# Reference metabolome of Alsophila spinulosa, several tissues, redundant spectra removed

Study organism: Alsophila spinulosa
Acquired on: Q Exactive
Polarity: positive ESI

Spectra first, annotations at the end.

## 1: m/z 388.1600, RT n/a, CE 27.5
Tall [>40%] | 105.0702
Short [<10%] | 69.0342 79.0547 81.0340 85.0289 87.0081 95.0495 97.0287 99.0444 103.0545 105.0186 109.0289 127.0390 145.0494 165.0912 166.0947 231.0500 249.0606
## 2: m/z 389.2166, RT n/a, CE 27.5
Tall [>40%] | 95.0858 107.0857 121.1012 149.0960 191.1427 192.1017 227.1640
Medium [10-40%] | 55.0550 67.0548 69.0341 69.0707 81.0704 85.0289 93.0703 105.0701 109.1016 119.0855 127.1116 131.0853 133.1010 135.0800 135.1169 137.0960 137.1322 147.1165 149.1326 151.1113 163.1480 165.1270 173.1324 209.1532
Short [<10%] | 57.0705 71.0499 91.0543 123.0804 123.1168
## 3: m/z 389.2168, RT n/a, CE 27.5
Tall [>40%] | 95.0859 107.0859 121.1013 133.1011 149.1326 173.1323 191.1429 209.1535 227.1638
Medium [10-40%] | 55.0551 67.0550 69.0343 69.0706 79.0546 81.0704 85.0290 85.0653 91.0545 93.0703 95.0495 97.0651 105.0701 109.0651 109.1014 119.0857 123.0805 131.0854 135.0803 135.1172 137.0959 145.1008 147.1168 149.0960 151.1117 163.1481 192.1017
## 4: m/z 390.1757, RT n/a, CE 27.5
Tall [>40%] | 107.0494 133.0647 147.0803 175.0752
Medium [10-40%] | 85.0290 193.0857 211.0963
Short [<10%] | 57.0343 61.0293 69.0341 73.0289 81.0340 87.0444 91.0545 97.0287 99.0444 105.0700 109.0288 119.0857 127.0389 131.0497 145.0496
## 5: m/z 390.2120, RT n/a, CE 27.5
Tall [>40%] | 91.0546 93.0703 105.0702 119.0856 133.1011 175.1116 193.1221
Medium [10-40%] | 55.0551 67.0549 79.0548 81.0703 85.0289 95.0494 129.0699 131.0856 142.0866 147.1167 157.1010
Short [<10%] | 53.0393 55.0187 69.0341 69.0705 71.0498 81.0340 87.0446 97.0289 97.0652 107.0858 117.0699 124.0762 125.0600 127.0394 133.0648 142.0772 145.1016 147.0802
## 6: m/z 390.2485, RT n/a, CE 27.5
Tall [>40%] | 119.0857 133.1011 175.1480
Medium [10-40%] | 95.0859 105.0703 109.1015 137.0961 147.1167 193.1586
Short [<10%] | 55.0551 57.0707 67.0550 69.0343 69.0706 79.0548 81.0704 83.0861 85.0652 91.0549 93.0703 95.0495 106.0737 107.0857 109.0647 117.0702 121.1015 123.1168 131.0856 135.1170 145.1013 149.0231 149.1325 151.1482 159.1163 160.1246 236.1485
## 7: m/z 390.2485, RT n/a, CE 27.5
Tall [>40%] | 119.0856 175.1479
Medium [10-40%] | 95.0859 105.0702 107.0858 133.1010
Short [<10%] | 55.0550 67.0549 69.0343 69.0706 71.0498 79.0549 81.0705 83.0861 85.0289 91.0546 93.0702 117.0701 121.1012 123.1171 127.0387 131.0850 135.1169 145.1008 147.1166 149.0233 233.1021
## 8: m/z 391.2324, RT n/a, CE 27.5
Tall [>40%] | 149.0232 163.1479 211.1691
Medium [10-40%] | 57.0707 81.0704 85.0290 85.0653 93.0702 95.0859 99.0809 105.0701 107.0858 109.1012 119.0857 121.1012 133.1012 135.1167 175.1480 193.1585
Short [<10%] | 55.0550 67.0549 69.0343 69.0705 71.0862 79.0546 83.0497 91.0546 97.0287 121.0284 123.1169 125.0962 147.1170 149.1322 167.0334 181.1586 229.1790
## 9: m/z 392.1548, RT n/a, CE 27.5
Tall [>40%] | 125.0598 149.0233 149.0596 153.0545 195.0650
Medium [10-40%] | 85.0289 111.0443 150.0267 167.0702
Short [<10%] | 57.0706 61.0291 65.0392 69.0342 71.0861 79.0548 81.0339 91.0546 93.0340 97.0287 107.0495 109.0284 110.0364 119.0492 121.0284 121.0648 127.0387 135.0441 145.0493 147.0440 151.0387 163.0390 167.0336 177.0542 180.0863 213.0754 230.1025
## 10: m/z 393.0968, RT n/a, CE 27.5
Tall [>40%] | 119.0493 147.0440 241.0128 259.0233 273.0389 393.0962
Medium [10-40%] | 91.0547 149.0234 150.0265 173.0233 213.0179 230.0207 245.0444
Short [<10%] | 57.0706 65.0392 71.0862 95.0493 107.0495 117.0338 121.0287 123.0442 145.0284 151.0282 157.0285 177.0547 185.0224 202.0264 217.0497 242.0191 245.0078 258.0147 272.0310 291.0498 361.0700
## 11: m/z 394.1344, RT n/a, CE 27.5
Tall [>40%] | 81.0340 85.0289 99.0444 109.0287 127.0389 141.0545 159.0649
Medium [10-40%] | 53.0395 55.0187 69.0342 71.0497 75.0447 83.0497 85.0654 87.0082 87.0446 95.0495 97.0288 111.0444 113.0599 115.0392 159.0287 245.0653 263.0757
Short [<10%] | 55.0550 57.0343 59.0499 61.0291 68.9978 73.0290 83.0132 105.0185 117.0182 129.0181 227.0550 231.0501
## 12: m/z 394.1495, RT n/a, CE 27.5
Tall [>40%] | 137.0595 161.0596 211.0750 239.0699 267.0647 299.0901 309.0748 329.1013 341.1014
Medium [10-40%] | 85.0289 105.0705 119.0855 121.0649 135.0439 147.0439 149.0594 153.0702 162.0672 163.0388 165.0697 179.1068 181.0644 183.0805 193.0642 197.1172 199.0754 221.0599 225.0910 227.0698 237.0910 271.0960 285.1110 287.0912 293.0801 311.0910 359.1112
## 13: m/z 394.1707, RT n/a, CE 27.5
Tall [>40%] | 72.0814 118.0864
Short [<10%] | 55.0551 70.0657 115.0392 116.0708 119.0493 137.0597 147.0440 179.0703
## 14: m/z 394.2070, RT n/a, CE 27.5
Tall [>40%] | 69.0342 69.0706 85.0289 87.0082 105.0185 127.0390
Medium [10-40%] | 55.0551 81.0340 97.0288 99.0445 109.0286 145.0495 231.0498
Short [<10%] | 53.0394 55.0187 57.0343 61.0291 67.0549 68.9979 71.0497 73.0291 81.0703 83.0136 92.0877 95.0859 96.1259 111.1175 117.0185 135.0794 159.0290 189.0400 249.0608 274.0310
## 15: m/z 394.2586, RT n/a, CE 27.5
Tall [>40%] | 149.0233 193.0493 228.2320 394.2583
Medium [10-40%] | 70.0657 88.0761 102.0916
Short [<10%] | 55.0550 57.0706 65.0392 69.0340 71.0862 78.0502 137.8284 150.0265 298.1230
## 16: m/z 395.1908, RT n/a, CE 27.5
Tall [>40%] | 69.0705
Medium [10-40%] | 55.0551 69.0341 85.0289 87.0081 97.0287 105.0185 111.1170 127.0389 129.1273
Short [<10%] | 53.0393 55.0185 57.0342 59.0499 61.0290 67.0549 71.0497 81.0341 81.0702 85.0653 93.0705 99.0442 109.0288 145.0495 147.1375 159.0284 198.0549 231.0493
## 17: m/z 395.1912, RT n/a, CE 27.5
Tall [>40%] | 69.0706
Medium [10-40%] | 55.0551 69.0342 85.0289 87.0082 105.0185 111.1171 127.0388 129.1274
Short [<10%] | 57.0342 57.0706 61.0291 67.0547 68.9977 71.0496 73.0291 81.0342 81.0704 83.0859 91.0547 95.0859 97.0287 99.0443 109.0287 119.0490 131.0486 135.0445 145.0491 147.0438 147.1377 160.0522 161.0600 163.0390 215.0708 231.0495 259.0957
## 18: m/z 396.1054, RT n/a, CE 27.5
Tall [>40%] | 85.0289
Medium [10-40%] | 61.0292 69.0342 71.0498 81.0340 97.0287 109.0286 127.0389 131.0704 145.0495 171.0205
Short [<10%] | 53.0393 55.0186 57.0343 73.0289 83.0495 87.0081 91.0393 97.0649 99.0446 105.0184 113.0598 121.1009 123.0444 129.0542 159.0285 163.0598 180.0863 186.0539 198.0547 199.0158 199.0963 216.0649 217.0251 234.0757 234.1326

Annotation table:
1 (388.1600): C17H26NO9+; most likely C17H22O9 as [M+NH4]+. No structure assigned.
Peak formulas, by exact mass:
85.0289: C4H5O2+
105.0186: C3H5O4+
105.0702: C8H9+
127.0390: C6H7O3+
Structure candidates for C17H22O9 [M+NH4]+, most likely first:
CC(OC1OC(COC(=O)CC(=O)O)C(O)C(O)C1O)c1ccccc1 (in silico) (0.19)
O=C(O)CC(=O)OCC1OC(OCCc2ccccc2)C(O)C(O)C1O (in silico) (0.03)
something else (0.78)
2 (389.2166): C19H33O8+; most likely C19H32O8 as [M+H]+. No structure assigned.
Peak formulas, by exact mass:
55.0550: C4H7+
57.0705: C4H9+
67.0548: C5H7+
69.0341: C4H5O+
69.0707: C5H9+
71.0499: C4H7O+
81.0704: C6H9+
85.0289: C4H5O2+
91.0543: C7H7+
93.0703: C7H9+
95.0858: C7H11+
105.0701: C8H9+
107.0857: C8H11+
109.1016: C8H13+
119.0855: C9H11+
121.1012: C9H13+
123.0804: C8H11O+
123.1168: C9H15+
127.1116: C8H15O+
131.0853: C10H11+
133.1010: C10H13+
135.0800: C9H11O+
135.1169: C10H15+
137.0960: C9H13O+
137.1322: C10H17+
147.1165: C11H15+
149.0960: C10H13O+
149.1326: C11H17+
151.1113: C10H15O+
163.1480: C12H19+
165.1270: C11H17O+
173.1324: C13H17+
191.1427: C13H19O+
209.1532: C13H21O2+
227.1640: C13H23O3+
3 (389.2168): C19H33O8+; most likely C19H32O8 as [M+H]+. No structure assigned.
Peak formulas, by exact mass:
55.0551: C4H7+
67.0550: C5H7+
69.0343: C4H5O+
69.0706: C5H9+
79.0546: C6H7+
81.0704: C6H9+
85.0290: C4H5O2+
85.0653: C5H9O+
91.0545: C7H7+
93.0703: C7H9+
95.0495: C6H7O+
95.0859: C7H11+
97.0651: C6H9O+
105.0701: C8H9+
107.0859: C8H11+
109.0651: C7H9O+
109.1014: C8H13+
119.0857: C9H11+
121.1013: C9H13+
123.0805: C8H11O+
131.0854: C10H11+
133.1011: C10H13+
135.0803: C9H11O+
135.1172: C10H15+
137.0959: C9H13O+
145.1008: C11H13+
147.1168: C11H15+
149.0960: C10H13O+
149.1326: C11H17+
151.1117: C10H15O+
163.1481: C12H19+
173.1323: C13H17+
191.1429: C13H19O+
209.1535: C13H21O2+
227.1638: C13H23O3+
4 (390.1757): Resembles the [M+NH4]+ spectrum of Benzenepentanoic acid, beta-(hexopyranosyloxy)- (O=C(O)CC(CCc1ccccc1)OC1OC(CO)C(O)C(O)C1O, m/z 374.1809); the precursor differs by +O. (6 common, 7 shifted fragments) That gives C17H24O9 ([M+NH4]+). Most simply an extra oxygen (hydroxylated or oxidized form), position undetermined. The scaffold is a hypothesis.
Peak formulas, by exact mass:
57.0343: C3H5O+
61.0293: C2H5O2+
69.0341: C4H5O+
73.0289: C3H5O2+
81.0340: C5H5O+
85.0290: C4H5O2+
91.0545: C7H7+
97.0287: C5H5O2+
107.0494: C7H7O+
131.0497: C9H7O+
133.0647: C9H9O+
147.0803: C10H11O+
175.0752: C11H11O2+
193.0857: C11H13O3+
211.0963: C11H15O4+
5 (390.2120): The ion is C18H32NO8+.
Peak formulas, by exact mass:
53.0393: C4H5+
55.0551: C4H7+
67.0549: C5H7+
69.0341: C4H5O+
69.0705: C5H9+
71.0498: C4H7O+
79.0548: C6H7+
81.0340: C5H5O+
81.0703: C6H9+
85.0289: C4H5O2+
91.0546: C7H7+
93.0703: C7H9+
95.0494: C6H7O+
97.0652: C6H9O+
105.0702: C8H9+
107.0858: C8H11+
117.0699: C9H9+
119.0856: C9H11+
125.0600: C7H9O2+
129.0699: C10H9+
131.0856: C10H11+
133.1011: C10H13+
147.0802: C10H11O+
147.1167: C11H15+
157.1010: C12H13+
175.1116: C12H15O+
193.1221: C12H17O2+
6 (390.2485): C19H36NO7+; most likely C19H32O7 as [M+NH4]+. No structure assigned. Confidence 0.96.
Peak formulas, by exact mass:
55.0551: C4H7+
57.0707: C4H9+
67.0550: C5H7+
69.0706: C5H9+
81.0704: C6H9+
91.0549: C7H7+
93.0703: C7H9+
95.0859: C7H11+
105.0703: C8H9+
107.0857: C8H11+
109.1015: C8H13+
119.0857: C9H11+
121.1015: C9H13+
133.1011: C10H13+
135.1170: C10H15+
137.0961: C9H13O+
145.1013: C11H13+
147.1167: C11H15+
149.0231: C8H5O3+
149.1325: C11H17+
151.1482: C11H19+
175.1480: C13H19+
193.1586: C13H21O+
7 (390.2485): C19H36NO7+; most likely C19H32O7 as [M+NH4]+. No structure assigned. Confidence 0.98.
Peak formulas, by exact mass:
55.0550: C4H7+
69.0706: C5H9+
71.0498: C4H7O+
81.0705: C6H9+
85.0289: C4H5O2+
91.0546: C7H7+
93.0702: C7H9+
95.0859: C7H11+
105.0702: C8H9+
107.0858: C8H11+
117.0701: C9H9+
119.0856: C9H11+
133.1010: C10H13+
147.1166: C11H15+
175.1479: C13H19+
8 (391.2324): C19H35O8+; most likely C19H34O8 as [M+H]+. No structure assigned. Confidence 0.96.
Peak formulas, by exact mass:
55.0550: C4H7+
57.0707: C4H9+
67.0549: C5H7+
69.0343: C4H5O+
69.0705: C5H9+
71.0862: C5H11+
79.0546: C6H7+
81.0704: C6H9+
85.0290: C4H5O2+
85.0653: C5H9O+
91.0546: C7H7+
93.0702: C7H9+
95.0859: C7H11+
99.0809: C6H11O+
105.0701: C8H9+
107.0858: C8H11+
109.1012: C8H13+
119.0857: C9H11+
121.0284: C7H5O2+
121.1012: C9H13+
123.1169: C9H15+
125.0962: C8H13O+
133.1012: C10H13+
135.1167: C10H15+
147.1170: C11H15+
149.0232: C8H5O3+
149.1322: C11H17+
163.1479: C12H19+
167.0334: C8H7O4+
175.1480: C13H19+
181.1586: C12H21O+
193.1585: C13H21O+
211.1691: C13H23O2+
9 (392.1548): C16H26NO10+; most likely C16H22O10 as [M+NH4]+. No structure assigned. Likely class: Organooxygen compounds. Confidence 0.96.
Peak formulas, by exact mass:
57.0706: C4H9+
69.0342: C4H5O+
71.0861: C5H11+
85.0289: C4H5O2+
91.0546: C7H7+
93.0340: C6H5O+
97.0287: C5H5O2+
107.0495: C7H7O+
111.0443: C6H7O2+
119.0492: C8H7O+
125.0598: C7H9O2+
135.0441: C8H7O2+
149.0233: C8H5O3+
149.0596: C9H9O2+
153.0545: C8H9O3+
167.0702: C9H11O3+
177.0542: C10H9O3+
195.0650: C10H11O4+
213.0754: C10H13O5+
Structure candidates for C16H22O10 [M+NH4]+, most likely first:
COc1cc(C(O)CC(=O)O)ccc1OC1OC(CO)C(O)C(O)C1O (0.21)
something else (0.79)
10 (393.0968): C22H17O7+; most likely C22H16O7 as [M+H]+. No structure assigned.
Peak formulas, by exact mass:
91.0547: C7H7+
107.0495: C7H7O+
119.0493: C8H7O+
123.0442: C7H7O2+
147.0440: C9H7O2+
149.0234: C8H5O3+
177.0547: C10H9O3+
217.0497: C12H9O4+
245.0444: C13H9O5+
259.0233: C13H7O6+
273.0389: C14H9O6+
361.0700: C21H13O6+
393.0962: C22H17O7+ (precursor)
11 (394.1344): The ion is C15H24NO11+.
Peak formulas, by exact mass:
53.0395: C4H5+
55.0187: C3H3O+
55.0550: C4H7+
57.0343: C3H5O+
59.0499: C3H7O+
61.0291: C2H5O2+
69.0342: C4H5O+
71.0497: C4H7O+
73.0290: C3H5O2+
75.0447: C3H7O2+
81.0340: C5H5O+
83.0132: C4H3O2+
83.0497: C5H7O+
85.0289: C4H5O2+
85.0654: C5H9O+
87.0082: C3H3O3+
87.0446: C4H7O2+
95.0495: C6H7O+
97.0288: C5H5O2+
99.0444: C5H7O2+
105.0185: C3H5O4+
109.0287: C6H5O2+
111.0444: C6H7O2+
113.0599: C6H9O2+
115.0392: C5H7O3+
117.0182: C4H5O4+
127.0389: C6H7O3+
129.0181: C5H5O4+
141.0545: C7H9O3+
159.0287: C6H7O5+
159.0649: C7H11O4+
227.0550: C10H11O6+
231.0501: C9H11O7+
245.0653: C10H13O7+
263.0757: C10H15O8+
12 (394.1495): C19H24NO8+; most likely C19H20O8 as [M+NH4]+. No structure assigned. Confidence 0.98.
Peak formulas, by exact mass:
85.0289: C4H5O2+
105.0705: C8H9+
119.0855: C9H11+
121.0649: C8H9O+
135.0439: C8H7O2+
137.0595: C8H9O2+
147.0439: C9H7O2+
149.0594: C9H9O2+
153.0702: C12H9+
161.0596: C10H9O2+
162.0672: C10H10O2+•
163.0388: C9H7O3+
165.0697: C13H9+
179.1068: C11H15O2+
181.0644: C13H9O+
183.0805: C13H11O+
193.0642: C14H9O+
197.1172: C11H17O3+
199.0754: C13H11O2+
211.0750: C14H11O2+
225.0910: C15H13O2+
227.0698: C14H11O3+
237.0910: C16H13O2+
267.0647: C16H11O4+
271.0960: C16H15O4+
287.0912: C16H15O5+
293.0801: C18H13O4+
311.0910: C18H15O5+
329.1013: C18H17O6+
341.1014: C19H17O6+
13 (394.1707): The ion is C16H28NO10+. Confidence 0.99.
Peak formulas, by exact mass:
55.0551: C4H7+
72.0814: C4H10N+
118.0864: C5H12NO2+
14 (394.2070): C17H32NO9+; most likely C17H28O9 as [M+NH4]+. No structure assigned.
Peak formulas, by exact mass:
53.0394: C4H5+
55.0187: C3H3O+
55.0551: C4H7+
57.0343: C3H5O+
61.0291: C2H5O2+
69.0342: C4H5O+
69.0706: C5H9+
73.0291: C3H5O2+
81.0340: C5H5O+
81.0703: C6H9+
85.0289: C4H5O2+
87.0082: C3H3O3+
97.0288: C5H5O2+
99.0445: C5H7O2+
105.0185: C3H5O4+
109.0286: C6H5O2+
127.0390: C6H7O3+
145.0495: C6H9O4+
159.0290: C6H7O5+
249.0608: C9H13O8+
Structure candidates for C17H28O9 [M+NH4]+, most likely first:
C=CCCCCCCOC1OC(COC(=O)CC(=O)O)C(O)C(O)C1O (in silico) (0.14)
something else (0.86)
15 (394.2586): Ion formula probably C22H36NO5+. Confidence 0.58.
Peak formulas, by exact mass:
57.0706: C4H9+
70.0657: C4H8N+
88.0761: C4H10NO+
102.0916: C5H12NO+
149.0233: C8H5O3+
193.0493: C10H9O4+
228.2320: C14H30NO+
394.2583: C22H36NO5+ (precursor)
16 (395.1908): C17H31O10+; most likely C17H30O10 as [M+H]+. No structure assigned. Confidence 0.99.
Peak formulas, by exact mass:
55.0551: C4H7+
69.0341: C4H5O+
69.0705: C5H9+
81.0341: C5H5O+
85.0289: C4H5O2+
87.0081: C3H3O3+
97.0287: C5H5O2+
105.0185: C3H5O4+
109.0288: C6H5O2+
111.1170: C8H15+
127.0389: C6H7O3+
129.1273: C8H17O+
17 (395.1912): C17H31O10+; most likely C17H30O10 as [M+H]+. No structure assigned. Confidence 0.99.
Peak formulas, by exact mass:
55.0551: C4H7+
69.0342: C4H5O+
69.0706: C5H9+
81.0342: C5H5O+
85.0289: C4H5O2+
87.0082: C3H3O3+
97.0287: C5H5O2+
105.0185: C3H5O4+
109.0287: C6H5O2+
111.1171: C8H15+
127.0388: C6H7O3+
129.1274: C8H17O+
18 (396.1054): C15H23ClNO9+; most likely C15H19ClO9 as [M+NH4]+. No structure assigned. Confidence 0.91.
Peak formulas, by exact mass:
53.0393: C4H5+
55.0186: C3H3O+
57.0343: C3H5O+
61.0292: C2H5O2+
69.0342: C4H5O+
71.0498: C4H7O+
73.0289: C3H5O2+
81.0340: C5H5O+
85.0289: C4H5O2+
87.0081: C3H3O3+
91.0393: C3H7O3+
97.0287: C5H5O2+
97.0649: C6H9O+
99.0446: C5H7O2+
105.0184: C3H5O4+
109.0286: C6H5O2+
113.0598: C6H9O2+
121.1009: C9H13+
123.0444: C7H7O2+
127.0389: C6H7O3+
131.0704: C6H11O3+
145.0495: C6H9O4+
171.0205: C8H8ClO2+
180.0863: C6H14NO5+
198.0547: C12H8NO2+
199.0158: C9H8ClO3+
199.0963: C10H15O4+
216.0649: C12H10NO3+
